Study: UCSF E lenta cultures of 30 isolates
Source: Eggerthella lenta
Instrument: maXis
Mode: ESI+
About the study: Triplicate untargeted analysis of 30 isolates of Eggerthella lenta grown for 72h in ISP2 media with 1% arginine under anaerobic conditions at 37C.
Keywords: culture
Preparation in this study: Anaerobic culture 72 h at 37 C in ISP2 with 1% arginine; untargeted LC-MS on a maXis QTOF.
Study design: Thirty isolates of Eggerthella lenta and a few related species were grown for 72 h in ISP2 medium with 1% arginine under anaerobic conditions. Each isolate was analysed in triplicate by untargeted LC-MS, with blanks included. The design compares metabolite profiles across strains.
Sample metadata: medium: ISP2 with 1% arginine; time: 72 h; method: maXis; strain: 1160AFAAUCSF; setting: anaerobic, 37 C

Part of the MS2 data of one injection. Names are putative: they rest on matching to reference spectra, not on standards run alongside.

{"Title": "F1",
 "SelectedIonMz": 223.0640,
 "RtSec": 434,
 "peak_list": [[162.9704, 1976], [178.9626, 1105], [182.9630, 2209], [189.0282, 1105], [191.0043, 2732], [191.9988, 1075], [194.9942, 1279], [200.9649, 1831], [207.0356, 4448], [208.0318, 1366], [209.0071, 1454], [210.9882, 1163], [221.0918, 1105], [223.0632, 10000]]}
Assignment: Unassigned.

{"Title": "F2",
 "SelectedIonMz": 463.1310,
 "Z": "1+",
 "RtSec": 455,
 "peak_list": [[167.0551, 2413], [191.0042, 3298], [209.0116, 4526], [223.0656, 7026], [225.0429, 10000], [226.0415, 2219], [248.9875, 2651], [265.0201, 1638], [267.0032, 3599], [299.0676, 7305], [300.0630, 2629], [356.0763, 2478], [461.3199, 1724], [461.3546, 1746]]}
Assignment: Composition C23H22F3N2O3S+; not identified further. (p = 1.00).
Peak formulas, by exact mass: 223.0656 C14H8FN2+; 356.0763 C19H15FNO3S+

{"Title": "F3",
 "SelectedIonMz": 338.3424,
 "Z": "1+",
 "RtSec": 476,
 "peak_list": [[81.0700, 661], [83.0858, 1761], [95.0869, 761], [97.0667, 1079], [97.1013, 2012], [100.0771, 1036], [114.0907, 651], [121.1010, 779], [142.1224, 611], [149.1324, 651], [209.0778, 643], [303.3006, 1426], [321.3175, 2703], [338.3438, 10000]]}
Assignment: Likely formula C22H43NO ([M+H]+, ion C22H44NO+). Class: Fatty Acyls. (p = 0.95).
Peak formulas, by exact mass: 81.0700 C6H9+; 83.0858 C6H11+; 97.1013 C7H13+; 114.0907 C6H12NO+; 121.1010 C9H13+; 142.1224 C8H16NO+; 149.1324 C11H17+; 321.3175 C22H41O+ (NH3 lost); 338.3438 C22H44NO+ precursor

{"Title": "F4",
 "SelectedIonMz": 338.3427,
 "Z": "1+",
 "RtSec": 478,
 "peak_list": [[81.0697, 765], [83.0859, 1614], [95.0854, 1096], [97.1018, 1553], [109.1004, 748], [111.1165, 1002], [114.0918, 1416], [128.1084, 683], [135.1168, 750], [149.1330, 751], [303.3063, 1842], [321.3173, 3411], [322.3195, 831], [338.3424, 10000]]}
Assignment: [M+H]+ of FA 22:1 amide, C22H43NO; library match, given at the level the spectrum supports. Double-bond position and branching are not determined. (fatty acid amide).
Peak formulas, by exact mass: 81.0697 C6H9+; 83.0859 C6H11+; 95.0854 C7H11+; 97.1018 C7H13+; 109.1004 C8H13+; 111.1165 C8H15+; 114.0918 C6H12NO+; 135.1168 C10H15+; 149.1330 C11H17+; 303.3063 C22H39+ (H2O + NH3 lost); 321.3173 C22H41O+ (NH3 lost); 338.3424 C22H44NO+ precursor

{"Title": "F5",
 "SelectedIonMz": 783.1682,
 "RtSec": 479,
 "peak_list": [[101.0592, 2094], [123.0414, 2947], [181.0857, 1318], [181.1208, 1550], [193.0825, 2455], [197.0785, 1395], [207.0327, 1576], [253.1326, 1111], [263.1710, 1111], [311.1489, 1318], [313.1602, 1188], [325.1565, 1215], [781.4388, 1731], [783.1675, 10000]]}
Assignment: No confident match or formula.

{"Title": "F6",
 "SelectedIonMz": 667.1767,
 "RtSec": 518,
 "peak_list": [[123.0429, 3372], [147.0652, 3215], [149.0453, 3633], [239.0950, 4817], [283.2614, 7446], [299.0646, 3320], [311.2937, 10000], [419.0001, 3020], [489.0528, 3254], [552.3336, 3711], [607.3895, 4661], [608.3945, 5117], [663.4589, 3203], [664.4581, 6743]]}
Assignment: Not annotated.

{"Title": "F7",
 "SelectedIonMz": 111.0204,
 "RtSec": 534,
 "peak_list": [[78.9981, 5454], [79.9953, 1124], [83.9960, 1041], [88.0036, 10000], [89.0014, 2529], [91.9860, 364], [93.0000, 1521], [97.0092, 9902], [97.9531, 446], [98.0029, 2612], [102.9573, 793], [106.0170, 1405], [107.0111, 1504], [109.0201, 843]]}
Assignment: No confident match or formula.

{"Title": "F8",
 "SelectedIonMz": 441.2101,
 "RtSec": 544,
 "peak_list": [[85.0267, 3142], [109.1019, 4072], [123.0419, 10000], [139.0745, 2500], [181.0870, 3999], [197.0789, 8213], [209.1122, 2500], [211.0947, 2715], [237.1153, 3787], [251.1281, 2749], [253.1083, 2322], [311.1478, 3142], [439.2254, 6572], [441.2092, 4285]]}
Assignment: Not annotated.

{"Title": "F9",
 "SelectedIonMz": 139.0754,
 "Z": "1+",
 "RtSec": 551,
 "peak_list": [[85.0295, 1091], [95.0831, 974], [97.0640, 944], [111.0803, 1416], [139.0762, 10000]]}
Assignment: Composition C8H11O2+; not identified further. (p = 0.98).
Chance of each structure for C8H10O2 [M+H]+: 5-methoxycyclohexa-1,5-diene-1-carbaldehyde, COC1=CC(C=O)=CCC1 0.18; 4-oxoocta-6,7-dienal, C=C=CCC(=O)CCC=O 0.04; other 0.78
Peak formulas, by exact mass: 85.0295 C4H5O2+ (C4H6 lost); 97.0640 C6H9O+ (C2H2O lost); 111.0803 C7H11O+ (CO lost); 139.0762 C8H11O2+ precursor
